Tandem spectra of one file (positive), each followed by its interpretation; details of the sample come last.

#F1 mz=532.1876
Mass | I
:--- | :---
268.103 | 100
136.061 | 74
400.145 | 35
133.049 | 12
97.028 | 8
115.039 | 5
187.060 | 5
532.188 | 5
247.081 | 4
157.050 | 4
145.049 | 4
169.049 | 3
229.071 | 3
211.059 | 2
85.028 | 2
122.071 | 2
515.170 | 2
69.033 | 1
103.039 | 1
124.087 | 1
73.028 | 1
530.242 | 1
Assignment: Likely formula C20H29N5O12 ([M+H]+, ion C20H30N5O12+). Likely class: Purine nucleosides. Estimated probability 0.97. tR 66 s.
Structure candidates for C20H29N5O12 [M+H]+, most likely first: 9% Nc1ncnc2c1ncn2C1OC(COC2OC(COC3OC(CO)C(O)C3O)C(O)C2O)C(O)C1O; 5% Nc1ncnc2c1ncn2C1OC(COC2OC(CO)C(O)C2OC2OC(CO)C(O)C2O)C(O)C1O (in silico); 86% other
Peak assignments: 97.028 C5H5O2+; 115.039 C5H7O3+; 133.049 C5H9O4+; 136.061 C5H6N5+; 187.060 C8H11O5+; 247.081 C10H15O7+; 400.145 C15H22N5O8+; 532.188 precursor

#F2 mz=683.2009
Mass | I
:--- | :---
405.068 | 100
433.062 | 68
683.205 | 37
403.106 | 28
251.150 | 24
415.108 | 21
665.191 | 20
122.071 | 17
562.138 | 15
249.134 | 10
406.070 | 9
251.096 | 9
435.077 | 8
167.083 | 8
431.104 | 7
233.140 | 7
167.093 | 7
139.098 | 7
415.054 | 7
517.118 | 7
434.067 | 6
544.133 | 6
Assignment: Formula C33H27FN8O8 ([M+H]+), rings plus double bonds: 24. No structure assigned. tR 155 s.
Peak assignments: 122.071 C6H8N3+; 167.083 C5H12FN2O3+; 665.191 C33H26FN8O7+ (loss of H2O); 683.205 precursor

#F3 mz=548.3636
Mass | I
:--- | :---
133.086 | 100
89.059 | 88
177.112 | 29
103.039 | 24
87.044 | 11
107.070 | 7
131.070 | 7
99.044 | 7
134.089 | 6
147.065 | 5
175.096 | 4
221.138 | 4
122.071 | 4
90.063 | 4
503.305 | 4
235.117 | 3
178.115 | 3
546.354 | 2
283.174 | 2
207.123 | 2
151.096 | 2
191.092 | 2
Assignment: Likely formula C24H50O12 ([M+NH4]+, ion C24H54NO12+). Likely class: Organooxygen compounds. Estimated probability 0.93. tR 209 s.
Peak assignments: 87.044 C4H7O2+; 89.059 C4H9O2+; 99.044 C5H7O2+; 103.039 C4H7O3+; 107.070 C4H11O3+; 131.070 C6H11O3+; 147.065 C6H11O4+; 175.096 C8H15O4+; 177.112 C8H17O4+

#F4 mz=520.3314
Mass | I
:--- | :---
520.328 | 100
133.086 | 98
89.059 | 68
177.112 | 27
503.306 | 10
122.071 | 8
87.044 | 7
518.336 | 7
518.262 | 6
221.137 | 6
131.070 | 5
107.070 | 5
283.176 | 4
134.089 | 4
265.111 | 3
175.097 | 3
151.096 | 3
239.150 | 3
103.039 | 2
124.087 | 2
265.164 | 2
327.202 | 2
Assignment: [M+NH4]+ of C22H46O12. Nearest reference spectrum undecaethylene glycol, OCCOCCOCCOCCOCCOCCOCCOCCOCCOCCOCCO; the fit is partial, so an isomer is as likely. Belongs to Organooxygen compounds. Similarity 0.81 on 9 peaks. tR 212 s.
Peak assignments: 87.044 C4H7O2+; 89.059 C4H9O2+; 131.070 C6H11O3+; 175.097 C8H15O4+; 177.112 C8H17O4+; 221.137 C10H21O5+; 503.306 C22H47O12+ (loss of NH3); 520.328 precursor

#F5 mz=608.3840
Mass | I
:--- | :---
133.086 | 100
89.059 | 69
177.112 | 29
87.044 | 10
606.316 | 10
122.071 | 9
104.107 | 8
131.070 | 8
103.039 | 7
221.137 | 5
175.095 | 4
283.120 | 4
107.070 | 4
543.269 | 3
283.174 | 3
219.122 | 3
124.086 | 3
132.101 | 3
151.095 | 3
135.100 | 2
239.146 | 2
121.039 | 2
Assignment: The ion is C26H58NO14+. Likely class: Organooxygen compounds. Estimated probability 0.99. tR 222 s.
Peak assignments: 87.044 C4H7O2+; 89.059 C4H9O2+; 103.039 C4H7O3+; 131.070 C6H11O3+; 177.112 C8H17O4+; 221.137 C10H21O5+

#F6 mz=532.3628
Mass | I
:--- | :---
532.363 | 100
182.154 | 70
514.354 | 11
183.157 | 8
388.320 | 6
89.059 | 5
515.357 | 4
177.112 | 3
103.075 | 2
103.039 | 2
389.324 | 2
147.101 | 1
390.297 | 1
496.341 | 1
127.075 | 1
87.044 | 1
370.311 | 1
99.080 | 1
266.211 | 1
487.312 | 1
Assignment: Ion formula probably C31H50NO6+. Estimated probability 0.81. tR 225 s.
Peak assignments: 182.154 C11H20NO+; 388.320 C25H42NO2+; 514.354 C31H48NO5+ (loss of H2O); 532.363 precursor

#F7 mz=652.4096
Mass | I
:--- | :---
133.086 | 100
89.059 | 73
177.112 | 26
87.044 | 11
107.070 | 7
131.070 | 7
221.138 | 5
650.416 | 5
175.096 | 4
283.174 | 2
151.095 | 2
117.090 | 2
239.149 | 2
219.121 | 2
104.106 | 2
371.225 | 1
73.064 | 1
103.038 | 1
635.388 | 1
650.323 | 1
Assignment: C28H58O15, [M+NH4]+: HO-PEG14-OH or an isomer (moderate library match). OCCOCCOCCOCCOCCOCCOCCOCCOCCOCCOCCOCCOCCOCCO. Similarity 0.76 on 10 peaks. tR 227 s.
Peak assignments: 73.064 C4H9O+; 87.044 C4H7O2+; 89.059 C4H9O2+; 117.090 C6H13O2+; 131.070 C6H11O3+; 175.096 C8H15O4+; 177.112 C8H17O4+; 221.138 C10H21O5+

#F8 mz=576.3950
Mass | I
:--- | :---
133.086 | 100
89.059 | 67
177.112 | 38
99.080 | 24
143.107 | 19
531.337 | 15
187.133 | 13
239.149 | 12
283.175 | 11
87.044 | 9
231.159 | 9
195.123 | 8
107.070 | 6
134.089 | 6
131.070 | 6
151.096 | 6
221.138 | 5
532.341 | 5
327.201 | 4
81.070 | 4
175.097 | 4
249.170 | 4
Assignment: Ion formula probably C26H58NO12+. Estimated probability 0.56. tR 241 s.
Peak assignments: 81.070 C6H9+; 87.044 C4H7O2+; 89.059 C4H9O2+; 99.080 C6H11O+; 107.070 C4H11O3+; 131.070 C6H11O3+; 143.107 C8H15O2+; 151.096 C6H15O4+; 175.097 C8H15O4+; 177.112 C8H17O4+; 187.133 C10H19O3+; 195.123 C8H19O5+; 221.138 C10H21O5+; 231.159 C12H23O4+; 239.149 C10H23O6+; 283.175 C12H27O7+; 327.201 C14H31O8+; 531.337 C24H51O12+ (loss of C2H7N)

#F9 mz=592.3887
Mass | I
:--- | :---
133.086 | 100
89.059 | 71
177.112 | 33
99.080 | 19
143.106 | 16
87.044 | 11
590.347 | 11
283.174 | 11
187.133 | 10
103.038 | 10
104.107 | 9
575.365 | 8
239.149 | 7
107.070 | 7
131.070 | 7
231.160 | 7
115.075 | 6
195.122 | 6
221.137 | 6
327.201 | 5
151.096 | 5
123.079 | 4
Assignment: Likely formula C26H54O13 ([M+NH4]+, ion C26H58NO13+). Likely class: Organooxygen compounds. Estimated probability 0.96. tR 245 s.
Peak assignments: 87.044 C4H7O2+; 89.059 C4H9O2+; 99.080 C6H11O+; 103.038 C4H7O3+; 107.070 C4H11O3+; 115.075 C6H11O2+; 131.070 C6H11O3+; 143.106 C8H15O2+; 151.096 C6H15O4+; 177.112 C8H17O4+; 187.133 C10H19O3+; 195.122 C8H19O5+; 221.137 C10H21O5+; 231.160 C12H23O4+; 239.149 C10H23O6+; 283.174 C12H27O7+; 327.201 C14H31O8+; 575.365 C26H55O13+ (loss of NH3)

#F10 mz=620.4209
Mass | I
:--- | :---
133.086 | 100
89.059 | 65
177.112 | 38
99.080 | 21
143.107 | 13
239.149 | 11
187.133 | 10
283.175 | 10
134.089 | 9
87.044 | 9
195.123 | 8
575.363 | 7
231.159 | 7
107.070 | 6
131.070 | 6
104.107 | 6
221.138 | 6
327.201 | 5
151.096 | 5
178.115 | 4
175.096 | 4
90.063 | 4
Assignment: Likely formula C28H58O13 ([M+NH4]+, ion C28H62NO13+). Likely class: Organooxygen compounds. Estimated probability 0.92. tR 246 s.
Structure candidates for C28H58O13 [M+NH4]+, most likely first: 10% CCCCOCCOCCOCCOCCOCCOCCOCCOCCOCCOCCOCCOCCO; 4% OCCOCCOCCOCCOCCOCCCCOCCCCOCCOCCOCCOCCOCCO; 86% other
Peak assignments: 87.044 C4H7O2+; 89.059 C4H9O2+; 99.080 C6H11O+; 107.070 C4H11O3+; 131.070 C6H11O3+; 143.107 C8H15O2+; 151.096 C6H15O4+; 175.096 C8H15O4+; 177.112 C8H17O4+; 187.133 C10H19O3+; 195.123 C8H19O5+; 221.138 C10H21O5+; 231.159 C12H23O4+; 239.149 C10H23O6+; 283.175 C12H27O7+; 327.201 C14H31O8+; 575.363 C26H55O13+ (loss of C2H7N)

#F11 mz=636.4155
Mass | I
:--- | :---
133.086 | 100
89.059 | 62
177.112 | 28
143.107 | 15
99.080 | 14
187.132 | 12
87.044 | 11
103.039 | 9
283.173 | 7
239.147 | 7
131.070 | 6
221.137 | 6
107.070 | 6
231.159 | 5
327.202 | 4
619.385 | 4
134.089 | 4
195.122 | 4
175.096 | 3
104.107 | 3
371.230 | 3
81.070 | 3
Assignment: Likely formula C28H58O14 ([M+NH4]+, ion C28H62NO14+). Estimated probability 0.97. tR 251 s.
Peak assignments: 87.044 C4H7O2+; 89.059 C4H9O2+; 99.080 C6H11O+; 103.039 C4H7O3+; 107.070 C4H11O3+; 131.070 C6H11O3+; 143.107 C8H15O2+; 177.112 C8H17O4+; 187.132 C10H19O3+; 231.159 C12H23O4+; 239.147 C10H23O6+; 327.202 C14H31O8+

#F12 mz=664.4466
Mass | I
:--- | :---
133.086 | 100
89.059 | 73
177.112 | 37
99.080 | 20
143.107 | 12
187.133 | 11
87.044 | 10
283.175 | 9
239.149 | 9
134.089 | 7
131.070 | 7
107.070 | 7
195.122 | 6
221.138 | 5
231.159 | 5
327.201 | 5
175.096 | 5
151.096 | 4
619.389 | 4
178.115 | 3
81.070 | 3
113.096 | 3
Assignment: Likely formula C30H62O14 ([M+NH4]+, ion C30H66NO14+). Estimated probability 0.95. tR 251 s.
Structure candidates for C30H62O14 [M+NH4]+, most likely first: 7% CC(C)COCCOCCOCCOCCOCCOCCOCCOCCOCCOCCOCCOCCOCCO; 3% CCCCOCCOCCOCCOCCOCCOCCOCCOCCOCCOCCOCCOCCOCCO (in silico); 90% other
Peak assignments: 87.044 C4H7O2+; 89.059 C4H9O2+; 99.080 C6H11O+; 107.070 C4H11O3+; 131.070 C6H11O3+; 143.107 C8H15O2+; 151.096 C6H15O4+; 175.096 C8H15O4+; 177.112 C8H17O4+; 187.133 C10H19O3+; 195.122 C8H19O5+; 221.138 C10H21O5+; 231.159 C12H23O4+; 239.149 C10H23O6+; 283.175 C12H27O7+; 327.201 C14H31O8+

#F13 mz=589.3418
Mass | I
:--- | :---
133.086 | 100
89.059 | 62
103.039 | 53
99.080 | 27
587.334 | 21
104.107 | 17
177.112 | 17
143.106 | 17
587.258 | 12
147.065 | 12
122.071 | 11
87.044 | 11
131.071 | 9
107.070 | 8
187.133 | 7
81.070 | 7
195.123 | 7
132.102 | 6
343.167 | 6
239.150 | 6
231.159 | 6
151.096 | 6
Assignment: Likely formula C26H52O14 ([M+H]+, ion C26H53O14+). Estimated probability 0.93. tR 252 s.
Peak assignments: 81.070 C6H9+; 87.044 C4H7O2+; 89.059 C4H9O2+; 99.080 C6H11O+; 103.039 C4H7O3+; 107.070 C4H11O3+; 131.071 C6H11O3+; 143.106 C8H15O2+; 147.065 C6H11O4+; 151.096 C6H15O4+; 177.112 C8H17O4+; 187.133 C10H19O3+; 195.123 C8H19O5+; 231.159 C12H23O4+

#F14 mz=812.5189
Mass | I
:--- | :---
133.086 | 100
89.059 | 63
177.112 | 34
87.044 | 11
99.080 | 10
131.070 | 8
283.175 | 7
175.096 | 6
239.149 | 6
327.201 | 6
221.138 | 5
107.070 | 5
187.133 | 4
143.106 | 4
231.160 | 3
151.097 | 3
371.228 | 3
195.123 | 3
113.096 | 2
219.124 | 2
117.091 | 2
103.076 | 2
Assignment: Likely formula C36H74O18 ([M+NH4]+, ion C36H78NO18+). Likely class: Organooxygen compounds. Estimated probability 0.91. tR 266 s.
Structure candidates for C36H74O18 [M+NH4]+, most likely first: 30% CCC(COCCOCCOCCOCCOCCO)(COCCOCCOCCOCCOCCO)COCCOCCOCCOCCOCCO; 5% CCC(COCCOCCOCCOCCO)(COCCOCCOCCOCCO)COCCOCCOCCOCCOCCOCCOCCO (in silico); 4% CCC(CO)(COCCOCCOCCOCCOCCOCCOCCO)COCCOCCOCCOCCOCCOCCOCCOCCO (in silico); 61% other
Peak assignments: 87.044 C4H7O2+; 89.059 C4H9O2+; 99.080 C6H11O+; 107.070 C4H11O3+; 131.070 C6H11O3+; 143.106 C8H15O2+; 175.096 C8H15O4+; 177.112 C8H17O4+; 187.133 C10H19O3+; 221.138 C10H21O5+; 239.149 C10H23O6+; 283.175 C12H27O7+; 327.201 C14H31O8+

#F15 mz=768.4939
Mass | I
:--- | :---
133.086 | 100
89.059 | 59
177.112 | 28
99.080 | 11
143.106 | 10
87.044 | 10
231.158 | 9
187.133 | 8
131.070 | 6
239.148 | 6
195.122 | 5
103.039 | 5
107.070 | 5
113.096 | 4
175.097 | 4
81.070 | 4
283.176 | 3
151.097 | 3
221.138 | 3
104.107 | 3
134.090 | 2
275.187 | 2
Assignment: Likely formula C34H70O17 ([M+NH4]+, ion C34H74NO17+). Likely class: Organooxygen compounds. Estimated probability 0.91. tR 269 s.
Structure candidates for C34H70O17 [M+NH4]+, most likely first: 7% CCC(CO)(COCCOCCOCCOCCOCCOCCOCCO)COCCOCCOCCOCCOCCOCCOCCO (in silico); 4% CCC(COCCOCCOCCOCCO)(COCCOCCOCCOCCOCCO)COCCOCCOCCOCCOCCO (in silico); 89% other
Peak assignments: 87.044 C4H7O2+; 89.059 C4H9O2+; 99.080 C6H11O+; 103.039 C4H7O3+; 107.070 C4H11O3+; 113.096 C7H13O+; 131.070 C6H11O3+; 143.106 C8H15O2+; 177.112 C8H17O4+; 187.133 C10H19O3+; 195.122 C8H19O5+; 231.158 C12H23O4+; 239.148 C10H23O6+

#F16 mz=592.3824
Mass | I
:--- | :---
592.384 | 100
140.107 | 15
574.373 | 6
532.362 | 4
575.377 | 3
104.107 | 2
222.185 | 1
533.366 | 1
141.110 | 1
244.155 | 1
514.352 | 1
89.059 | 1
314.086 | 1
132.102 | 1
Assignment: The ion is C33H54NO8+. Estimated probability 0.91. tR 280 s.
Peak assignments: 104.107 C5H14NO+; 140.107 C8H14NO+; 222.185 C14H24NO+; 244.155 C12H22NO4+; 514.352 C31H48NO5+ (loss of C2H6O3); 532.362 C31H50NO6+ (loss of C2H4O2); 574.373 C33H52NO7+ (loss of H2O); 592.384 precursor

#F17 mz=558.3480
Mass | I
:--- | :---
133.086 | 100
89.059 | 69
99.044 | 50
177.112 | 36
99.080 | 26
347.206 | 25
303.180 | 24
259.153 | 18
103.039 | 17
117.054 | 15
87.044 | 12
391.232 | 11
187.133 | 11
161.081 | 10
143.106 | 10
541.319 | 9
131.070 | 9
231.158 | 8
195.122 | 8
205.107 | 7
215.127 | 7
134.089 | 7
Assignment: Likely formula C25H48O12 ([M+NH4]+, ion C25H52NO12+). Estimated probability 0.95. tR 300 s.
Peak assignments: 87.044 C4H7O2+; 89.059 C4H9O2+; 99.044 C5H7O2+; 99.080 C6H11O+; 103.039 C4H7O3+; 117.054 C5H9O3+; 131.070 C6H11O3+; 143.106 C8H15O2+; 161.081 C7H13O4+; 177.112 C8H17O4+; 187.133 C10H19O3+; 195.122 C8H19O5+; 205.107 C9H17O5+; 215.127 C11H19O4+; 231.158 C12H23O4+; 259.153 C13H23O5+; 303.180 C15H27O6+; 541.319 C25H49O12+ (loss of NH3)

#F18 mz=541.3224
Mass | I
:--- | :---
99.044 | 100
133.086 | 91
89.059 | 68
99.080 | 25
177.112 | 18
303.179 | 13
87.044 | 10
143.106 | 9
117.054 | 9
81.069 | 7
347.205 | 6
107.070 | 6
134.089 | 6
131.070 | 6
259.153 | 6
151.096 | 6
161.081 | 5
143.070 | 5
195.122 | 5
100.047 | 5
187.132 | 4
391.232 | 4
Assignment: Likely formula C25H48O12 ([M+H]+, ion C25H49O12+). Estimated probability 0.96. tR 302 s.
Peak assignments: 81.069 C6H9+; 87.044 C4H7O2+; 89.059 C4H9O2+; 99.044 C5H7O2+; 99.080 C6H11O+; 107.070 C4H11O3+; 117.054 C5H9O3+; 131.070 C6H11O3+; 143.070 C7H11O3+; 143.106 C8H15O2+; 151.096 C6H15O4+; 161.081 C7H13O4+; 177.112 C8H17O4+; 187.132 C10H19O3+; 195.122 C8H19O5+; 259.153 C13H23O5+; 303.179 C15H27O6+; 347.205 C17H31O7+

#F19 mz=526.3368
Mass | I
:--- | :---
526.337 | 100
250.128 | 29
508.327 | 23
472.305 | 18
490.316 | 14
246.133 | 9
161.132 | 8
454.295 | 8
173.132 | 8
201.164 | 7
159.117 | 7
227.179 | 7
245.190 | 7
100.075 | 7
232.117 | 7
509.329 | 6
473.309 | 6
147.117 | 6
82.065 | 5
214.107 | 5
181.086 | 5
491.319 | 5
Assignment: Ion formula probably C28H48NO8+. Estimated probability 0.85. tR 305 s.
Peak assignments: 82.065 C5H8N+; 100.075 C5H10NO+; 147.117 C11H15+; 159.117 C12H15+; 161.132 C12H17+; 173.132 C13H17+; 181.086 C10H13O3+; 201.164 C15H21+; 214.107 C10H16NO4+; 227.179 C17H23+; 232.117 C10H18NO5+; 245.190 C17H25O+; 246.133 C11H20NO5+; 250.128 C10H20NO6+; 454.295 C28H40NO4+ (loss of H8O4); 472.305 C28H42NO5+ (loss of 3 H2O); 490.316 C28H44NO6+ (loss of 2 H2O); 508.327 C28H46NO7+ (loss of H2O); 526.337 precursor

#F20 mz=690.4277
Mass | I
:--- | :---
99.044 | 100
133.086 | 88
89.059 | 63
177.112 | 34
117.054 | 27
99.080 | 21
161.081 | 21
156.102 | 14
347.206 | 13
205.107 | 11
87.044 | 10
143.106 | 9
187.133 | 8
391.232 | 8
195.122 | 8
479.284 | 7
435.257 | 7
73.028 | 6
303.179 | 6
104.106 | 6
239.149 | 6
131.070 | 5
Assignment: Likely formula C31H60O15 ([M+NH4]+, ion C31H64NO15+). Estimated probability 0.96. tR 312 s.
Structure candidates for C31H60O15 [M+NH4]+, most likely first: 19% C#CCOCCOCCOCCOCCOCCOCCOCCOCCOCCOCCOCCOCCOCCOCCO; 6% C=CC(=O)OCCOCCOCCOCCOCCOCCOCCOCCOCCOCCOCCOCCOCCOCC; 75% other
Peak assignments: 73.028 C3H5O2+; 87.044 C4H7O2+; 89.059 C4H9O2+; 99.044 C5H7O2+; 99.080 C6H11O+; 117.054 C5H9O3+; 131.070 C6H11O3+; 143.106 C8H15O2+; 156.102 C8H14NO2+; 161.081 C7H13O4+; 177.112 C8H17O4+; 187.133 C10H19O3+; 195.122 C8H19O5+; 205.107 C9H17O5+; 239.149 C10H23O6+; 303.179 C15H27O6+; 347.206 C17H31O7+

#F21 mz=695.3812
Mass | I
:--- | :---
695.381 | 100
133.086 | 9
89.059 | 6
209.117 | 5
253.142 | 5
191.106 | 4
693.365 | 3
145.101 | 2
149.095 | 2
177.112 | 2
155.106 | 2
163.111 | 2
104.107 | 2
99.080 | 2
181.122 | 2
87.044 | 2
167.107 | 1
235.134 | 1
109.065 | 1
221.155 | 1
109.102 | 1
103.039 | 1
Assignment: Likely formula C31H60O15 ([M+Na]+, ion C31H60NaO15+). This ion alone may not settle the call. Estimated probability 0.93. tR 312 s.
Peak assignments: 87.044 C4H7O2+; 89.059 C4H9O2+; 99.080 C6H11O+; 103.039 C4H7O3+; 109.065 C7H9O+; 109.102 C8H13+; 145.101 C11H13+; 149.095 C10H13O+; 155.106 C9H15O2+; 163.111 C11H15O+; 167.107 C10H15O2+; 177.112 C8H17O4+; 181.122 C11H17O2+; 191.106 C12H15O2+; 209.117 C12H17O3+; 253.142 C14H21O4+; 695.381 precursor

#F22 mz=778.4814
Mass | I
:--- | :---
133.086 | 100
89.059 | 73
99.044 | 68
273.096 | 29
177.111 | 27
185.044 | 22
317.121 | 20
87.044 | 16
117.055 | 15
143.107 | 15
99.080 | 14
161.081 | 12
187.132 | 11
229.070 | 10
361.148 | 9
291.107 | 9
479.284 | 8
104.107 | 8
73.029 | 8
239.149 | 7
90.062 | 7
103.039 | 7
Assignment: Likely formula C35H68O17 ([M+NH4]+, ion C35H72NO17+). Estimated probability 0.93. tR 322 s.
Structure candidates for C35H68O17 [M+NH4]+, most likely first: 16% C#CCOCCOCCOCCOCCOCCOCCOCCOCCOCCOCCOCCOCCOCCOCCOCCOCCO; 84% other
Peak assignments: 73.029 C3H5O2+; 87.044 C4H7O2+; 89.059 C4H9O2+; 99.044 C5H7O2+; 99.080 C6H11O+; 103.039 C4H7O3+; 117.055 C5H9O3+; 143.107 C8H15O2+; 161.081 C7H13O4+; 177.111 C8H17O4+; 185.044 C8H9O5+; 187.132 C10H19O3+; 229.070 C10H13O6+; 239.149 C10H23O6+; 273.096 C12H17O7+; 291.107 C12H19O8+; 317.121 C14H21O8+; 361.148 C16H25O9+

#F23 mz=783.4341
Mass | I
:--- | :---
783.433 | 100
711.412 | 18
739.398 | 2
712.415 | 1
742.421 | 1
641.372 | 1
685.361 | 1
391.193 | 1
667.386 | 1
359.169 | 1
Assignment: Likely formula C35H68O17 ([M+Na]+, ion C35H68NaO17+). This ion alone may not settle the call. Estimated probability 0.92. tR 323 s.

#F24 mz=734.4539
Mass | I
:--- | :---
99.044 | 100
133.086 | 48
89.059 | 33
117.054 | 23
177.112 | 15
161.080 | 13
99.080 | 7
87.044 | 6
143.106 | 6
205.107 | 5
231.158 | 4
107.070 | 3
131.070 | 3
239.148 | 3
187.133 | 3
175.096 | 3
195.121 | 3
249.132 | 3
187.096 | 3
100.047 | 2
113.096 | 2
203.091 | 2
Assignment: Likely formula C33H64O16 ([M+NH4]+, ion C33H68NO16+). Estimated probability 0.95. tR 329 s.
Peak assignments: 87.044 C4H7O2+; 89.059 C4H9O2+; 99.044 C5H7O2+; 99.080 C6H11O+; 117.054 C5H9O3+; 143.106 C8H15O2+; 161.080 C7H13O4+; 177.112 C8H17O4+; 205.107 C9H17O5+

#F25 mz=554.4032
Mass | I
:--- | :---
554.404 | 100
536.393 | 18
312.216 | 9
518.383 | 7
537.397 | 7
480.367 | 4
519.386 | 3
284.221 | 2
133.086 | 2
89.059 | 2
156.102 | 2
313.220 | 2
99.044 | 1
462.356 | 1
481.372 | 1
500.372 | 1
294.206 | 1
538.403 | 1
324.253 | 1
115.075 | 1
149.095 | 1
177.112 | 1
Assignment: The ion is C31H56NO7+. Estimated probability 0.91. tR 342 s.
Peak assignments: 99.044 C5H7O2+; 115.075 C6H11O2+; 156.102 C8H14NO2+; 284.221 C16H30NO3+; 294.206 C17H28NO3+; 312.216 C17H30NO4+; 324.253 C19H34NO3+; 462.356 C28H48NO4+ (loss of C3H8O3); 480.367 C28H50NO5+ (loss of C3H6O2); 500.372 C31H50NO4+ (loss of 3 H2O); 518.383 C31H52NO5+ (loss of 2 H2O); 536.393 C31H54NO6+ (loss of H2O); 554.404 precursor

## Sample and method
Organism: Ostreopsis
Mass spectrometer: LTQ Orbitrap Elite
Preparation in this study: Culture supernatant extracted by solid phase extraction on PPL at pH 2 or pH 8, eluted with methanol; LC-MS/MS on LTQ Orbitrap Elite, HCD 25 fragmentation in some runs.
Material: culture supernatant
Extract: PPL solid phase extraction at pH 8
Method: HCD 25 fragmentation
Study: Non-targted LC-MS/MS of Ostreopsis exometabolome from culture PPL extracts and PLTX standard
